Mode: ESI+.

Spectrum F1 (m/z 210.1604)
210.162 999 precursor
192.151 65
183.151 79 C10H19N2O+ (loss of HCN)
168.114 63 C8H14N3O+ (loss of C3H6)
165.139 68 C10H17N2+ (loss of CH3NO)
165.091 61
164.107 62 C10H14NO+ (loss of CH6N2)
152.119 61 C8H14N3+ (loss of C3H6O)
138.103 65 C7H12N3+ (loss of C4H8O)
137.108 63 C8H13N2+ (loss of C3H7NO)
124.088 65 C6H10N3+ (loss of C5H10O)
122.097 76 C8H12N+ (loss of C3H8N2O)
111.093 79 C6H11N2+ (loss of C5H9NO)
97.077 95 C5H9N2+ (loss of C6H11NO)
Which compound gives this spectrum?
The ion is C11H20N3O+. Another ion of the same compound would help confirm this. (p = 0.91). Retention time: 0.5 min.

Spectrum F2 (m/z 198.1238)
198.124 148 precursor
154.134 563 C8H16N3+ (loss of CO2)
153.064 16
140.068 11
95.061 999 C5H7N2+ (loss of C4H9NO2)
What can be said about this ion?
The ion is C9H16N3O2+. (p = 0.99). Retention time: 0.6 min.
Possible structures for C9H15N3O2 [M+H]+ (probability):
Hercynine, C[N+](C)(C)C(Cc1cnc[nH]1)C(=O)[O-], p=0.36
none of these, p=0.64

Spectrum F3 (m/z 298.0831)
254.092 96
238.063 113 C8H13N3NaO2S+ (loss of C2H4O2)
224.047 42 C7H11N3NaO2S+ (loss of C3H6O2)
212.074 129 C10H14NO2S+ (loss of H3N2NaO2)
211.015 999 C6H8N2NaO3S+ (loss of C4H9NO)
207.044 551 C6H11N2O4S+ (loss of C4H6NNa)
206.984 54
200.020 53
195.020 148 C6H8N2NaO2S+ (loss of C4H9NO2)
178.988 106
166.072 207
137.046 69
136.062 261
132.102 43 C6H14NO2+ (loss of C4H3N2NaO2S)
What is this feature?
The ion is C10H17N3NaO4S+. Another ion of the same compound would help confirm this. (p = 0.96). Retention time: 0.9 min.

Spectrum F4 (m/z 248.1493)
248.149 856 precursor
191.139 30
189.076 160 C8H13O5+ (loss of C3H9N)
145.050 45 C6H9O4+ (loss of C5H13NO)
144.102 43 C7H14NO2+ (loss of C4H8O3)
132.066 28
105.055 14
103.039 157 C4H7O3+ (loss of C7H15NO2)
87.100 21
87.045 41 C4H7O2+ (loss of C7H15NO3)
86.097 23
86.061 20
85.029 999 C4H5O2+ (loss of C7H17NO3)
Which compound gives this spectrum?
CAR 4:0;O, C11H21NO5, [M+H]+; acylcarnitine by its class-specific fragments. Retention time: 0.9 min.

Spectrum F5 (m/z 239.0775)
239.078 45 precursor
221.117 45
221.067 999 C9H9N4O3+ (loss of H2O)
203.056 86 C9H7N4O2+ (loss of 2 H2O)
193.098 71
182.081 122
179.057 989 C7H7N4O2+ (loss of C2H4O2)
175.112 31
165.055 128
160.051 41 C8H6N3O+ (loss of CH5NO3)
147.117 32
136.076 242 C8H10NO+ (loss of CHN3O3)
133.102 37
89.060 34
What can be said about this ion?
C9H11N4O4+; most likely C9H10N4O4 as [M+H]+. No structure assigned. (p = 0.94). Retention time: 1.0 min.
Possible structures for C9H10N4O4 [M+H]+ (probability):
6-[(1S,2R)-1,2-dihydroxypropyl]-1H-pteridine-2,4-dione, CC(O)C(O)c1cnc2[nH]c(=O)[nH]c(=O)c2n1, p=0.07
O=c1[nH]c(C2OCC(O)C2O)nc2nc[nH]c12, p=0.04
none of these, p=0.89

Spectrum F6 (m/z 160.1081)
160.108 474 precursor
143.081 13
141.959 12
131.974 50
128.082 44 C5H10N3O+ (loss of CH4O)
118.087 74 C5H12NO2+ (loss of CH2N2)
114.128 110
113.964 155
111.056 11
101.060 999 C5H9O2+ (loss of CH5N3)
100.076 15
90.948 22
86.061 63 C4H8NO+ (loss of C2H6N2O)
Identity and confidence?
C6H14N3O2+; most likely C6H13N3O2 as [M+H]+. No structure assigned. Class: Carboxylic acids and derivatives. (p = 0.99). Retention time: 1.0 min.
Possible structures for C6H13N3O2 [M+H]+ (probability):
Guanidinobutyric acid methyl ester, COC(=O)CCCNC(=N)N, p=0.37
delta-guanidinovaleric acid, N=C(N)NCCCCC(=O)O, p=0.07
none of these, p=0.56

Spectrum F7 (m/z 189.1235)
189.124 411 precursor
172.096 33
143.118 281 C7H15N2O+ (loss of CH2O2)
130.087 72 C6H12NO2+ (loss of C2H5NO)
130.050 999 C5H8NO3+ (loss of C3H9N)
129.102 119 C6H13N2O+ (loss of C2H4O2)
126.092 277 C7H12NO+ (loss of CH5NO2)
118.087 804 C5H12NO2+ (loss of C3H5NO)
111.044 95 C6H7O2+ (loss of C2H10N2O)
102.055 42 C4H8NO2+ (loss of C4H9NO)
86.097 187 C5H12N+ (loss of C3H5NO3)
85.029 59 C4H5O2+ (loss of C4H12N2O)
84.081 246 C5H10N+ (loss of C3H7NO3)
84.045 49 C4H6NO+ (loss of C4H11NO2)
Annotation?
C8H17N2O3+; most likely C8H16N2O3 as [M+H]+. No structure assigned. Class: Carboxylic acids and derivatives. (p = 0.94). Retention time: 0.7 min.
Possible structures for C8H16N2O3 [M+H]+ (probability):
Ala-Val, CC(N)C(=O)NC(C(=O)O)C(C)C, p=0.13
2-(3-aminopropanoylamino)-3-methylbutanoic acid, CC(C)C(NC(=O)CCN)C(=O)O, p=0.11
N-alpha-acetyllysine, CC(=O)NC(CCCCN)C(=O)O, p=0.03
none of these, p=0.73

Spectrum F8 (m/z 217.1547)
217.155 999 precursor
199.146 70
199.111 106
189.127 84
175.111 100
175.075 70
171.149 444 C9H19N2O+ (loss of CH2O2)
171.117 160
157.101 92
145.101 61
143.086 83
118.087 860 C5H12NO2+ (loss of C5H9NO)
90.977 95
80.949 396
Annotation?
C10H21N2O3+; most likely C10H20N2O3 as [M+H]+. No structure assigned. Class: Carboxylic acids and derivatives. (p = 0.95). Retention time: 1.3 min.

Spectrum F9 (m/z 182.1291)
182.130 999 precursor
164.118 71 C9H14N3+ (loss of H2O)
155.154 55
155.118 130 C8H15N2O+ (loss of HCN)
152.118 82 C8H14N3+ (loss of CH2O)
140.071 80
137.108 73 C8H13N2+ (loss of CH3NO)
123.092 92 C7H11N2+ (loss of C2H5NO)
112.076 61 C6H10NO+ (loss of C3H6N2)
111.092 95 C6H11N2+ (loss of C3H5NO)
109.076 73 C6H9N2+ (loss of C3H7NO)
97.077 103 C5H9N2+ (loss of C4H7NO)
83.061 59 C4H7N2+ (loss of C5H9NO)
82.066 54 C5H8N+ (loss of C4H8N2O)
What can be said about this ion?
C9H16N3O+; most likely C9H15N3O as [M+H]+. No structure assigned. (p = 0.76). Retention time: 0.5 min.

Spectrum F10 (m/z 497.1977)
276.108 59 C11H18NO7+ (piece *C1C(CO)OC(O)C(NC(C)=O)C1OC(C)C(=O)O)
222.097 21
204.087 462 C8H14NO5+ HexNAc oxonium
186.076 242 C8H12NO4+
168.066 250 C8H10NO3+
144.066 131 C6H10NO3+
138.055 999 C7H8NO2+
126.055 378 C6H8NO2+
109.028 14
98.061 34 C5H8NO+
96.045 47
84.045 96 C4H6NO+
Which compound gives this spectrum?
Neutral formula C19H32N2O13 ([M+H]+); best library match (NAG)(NAM)-None, SMILES C1(CO)OC(OC2C(CO)OC(O)C(NC(C)=O)C2OC(C)C(=O)O)C(NC(C)=O)C(O)C1O. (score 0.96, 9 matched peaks). Retention time: 0.9 min.

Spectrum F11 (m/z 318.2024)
300.193 63 C14H26N3O4+ (loss of H2O)
219.135 85 C9H19N2O4+ (loss of C5H9NO)
213.160 118 C11H21N2O2+ (loss of C3H7NO3)
201.123 129 C9H17N2O3+ (loss of C5H11NO2)
199.144 291 C10H19N2O2+ (loss of C4H9NO3)
185.165 431 C10H21N2O+ (loss of C4H7NO4)
185.129 34
171.149 999 C9H19N2O+ (loss of C5H9NO4)
157.134 189 C8H17N2O+ (loss of C6H11NO4)
155.043 53
130.050 44 C5H8NO3+ (loss of C9H20N2O2)
120.066 52 C4H10NO3+ (loss of C10H18N2O2)
118.086 40 C5H12NO2+
86.097 775 C5H12N+
Identity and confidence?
C14H28N3O5+; most likely C14H27N3O5 as [M+H]+. No structure assigned. (p = 0.99). Retention time: 1.2 min.

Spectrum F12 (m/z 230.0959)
230.097 20 precursor
213.160 62
212.176 13
186.106 62 C8H16N3S+ (loss of CO2)
171.149 10
131.118 16
127.033 141 C5H7N2S+ (loss of C4H9NO2)
114.092 91 C6H12NO+ (loss of C3H4N2OS)
100.076 999 C5H10NO+ (loss of C4H6N2OS)
Which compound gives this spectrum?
The ion is C9H16N3O2S+. (p = 1.00). Retention time: 0.7 min.

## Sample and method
Source given for the study: environmental samples
Acquired on: Q Exactive
Preparation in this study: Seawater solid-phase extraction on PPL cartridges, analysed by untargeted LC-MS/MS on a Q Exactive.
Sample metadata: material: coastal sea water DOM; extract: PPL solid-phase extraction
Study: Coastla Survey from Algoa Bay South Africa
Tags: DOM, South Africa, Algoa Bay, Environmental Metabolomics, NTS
